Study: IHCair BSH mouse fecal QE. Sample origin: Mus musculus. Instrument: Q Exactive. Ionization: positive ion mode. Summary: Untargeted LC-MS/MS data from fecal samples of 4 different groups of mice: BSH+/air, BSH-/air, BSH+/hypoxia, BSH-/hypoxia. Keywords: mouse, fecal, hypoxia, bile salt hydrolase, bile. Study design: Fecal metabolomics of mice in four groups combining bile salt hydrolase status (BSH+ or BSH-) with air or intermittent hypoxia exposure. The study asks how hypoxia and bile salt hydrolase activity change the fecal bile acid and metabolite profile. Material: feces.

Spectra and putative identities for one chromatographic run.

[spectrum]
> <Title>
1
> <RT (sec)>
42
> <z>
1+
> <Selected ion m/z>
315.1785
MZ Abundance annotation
116.0708 22 C5H10NO2+
137.0461 27 C5H5N4O+
167.0930 16 C7H11N4O+
175.1192 28 C6H15N4O2+
200.1143 20 C7H14N5O2+
218.1248 33 C7H16N5O3+ loss of C5H7NO
239.1027 21
272.1722 89 C11H22N5O3+ loss of HNCO
298.1515 37 C12H20N5O4+ loss of NH3
315.1783 100 C12H23N6O4+ (precursor)
Ion C12H23N6O4+, likely [M+H]+ of C12H22N6O4; structure open. Class: Polypeptides. (p = 0.99)

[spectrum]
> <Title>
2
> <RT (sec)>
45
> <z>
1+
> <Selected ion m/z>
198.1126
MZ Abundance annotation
114.0557 4 C5H8NO2+ loss of C5H8O
116.0707 13 C5H10NO2+ loss of C5H6O
134.0608 4 C8H8NO+ loss of C2H8O2
139.0390 4 C7H7O3+ loss of C3H9N
152.0712 10 C8H10NO2+ loss of C2H6O
170.0820 7 C8H12NO3+ loss of C2H4
180.0660 10
180.1023 3 C10H14NO2+ loss of H2O
181.0266 8
198.1133 100 C10H16NO3+ (precursor)
Ion formula C10H16NO3+; adduct and structure open. (p = 0.97)

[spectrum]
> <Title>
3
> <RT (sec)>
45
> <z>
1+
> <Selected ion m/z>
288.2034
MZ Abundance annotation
84.0810 30 C5H10N+
85.0286 34 C4H5O2+
86.0966 25 C5H12N+
114.0915 31 C6H12NO+
116.0707 20 C5H10NO2+
129.1024 23 C6H13N2O+
130.0865 41 C6H12NO2+
147.1130 38 C6H15N2O2+
175.1193 58 C6H15N4O2+
288.2029 100 C12H26N5O3+ (precursor)
Ion C12H26N5O3+, likely [M+H]+ of C12H25N5O3; structure open. (p = 0.73)

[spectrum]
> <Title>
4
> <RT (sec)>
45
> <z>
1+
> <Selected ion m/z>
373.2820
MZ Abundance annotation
84.0810 32 C5H10N+
86.0966 100 C5H12N+
129.1023 33 C6H13N2O+
130.0863 46 C6H12NO2+
147.1130 79 C6H15N2O2+
199.1807 53 C11H23N2O+
203.1028 9
227.1749 12 C12H23N2O2+
260.1971 29 C12H26N3O3+
373.2822 64 C18H37N4O4+ (precursor)
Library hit: isoleucylisoleucyllysine; C18H36N4O4; [M+H]+; CCC(C)C(N)C(=O)NC(C(=O)NC(CCCCN)C(=O)O)C(C)CC. Regioisomers cannot be ruled out by MS2. Class: Organic Polymers / Polypeptides.

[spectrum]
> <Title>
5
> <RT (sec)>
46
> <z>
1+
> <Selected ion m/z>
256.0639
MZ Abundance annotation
85.0287 3
87.0265 16 C4H7S+
105.0371 2
120.0808 3
133.0319 100 C5H9O2S+
137.0962 3
167.0850 3
197.1290 2
210.1127 4
256.0634 14 C11H14NO4S+ (precursor)
Level 4: C11H13NO4S | [M+H]+.
